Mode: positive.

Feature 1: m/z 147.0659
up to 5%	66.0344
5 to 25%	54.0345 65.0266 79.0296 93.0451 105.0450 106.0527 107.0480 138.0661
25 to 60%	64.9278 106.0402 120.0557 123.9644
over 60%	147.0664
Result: Ion formula C7H7N4+; adduct and structure open. Confidence 0.99. Retention 19.1 min.
Peak formulas, by exact mass: 147.0664 = C7H7N4+ (precursor); 120.0557 = C6H6N3+ loss of HCN; 107.0480 = C5H5N3+•; 106.0527 = C6H6N2+•; 106.0402 = C5H4N3+ loss of C2H3N; 105.0450 = C6H5N2+ loss of CH2N2; 93.0451 = C5H5N2+ loss of C2H2N2; 79.0296 = C4H3N2+ loss of C3H4N2; 66.0344 = C4H4N+ loss of C3H3N3; 65.0266 = C4H3N+•; 54.0345 = C3H4N+ loss of C4H3N3

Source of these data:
Species: Arabidopsis thaliana
Mass spectrometer: Q Exactive
Treatment: wounding
Method: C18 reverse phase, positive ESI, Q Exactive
Genotype: wild type (Col)
Setting: far-red enriched light
Extract: methanol-water (1:1)
Material: leaves
Time: 1 h after wounding
Title: Athaliana WT mutant 0-6h positive mode
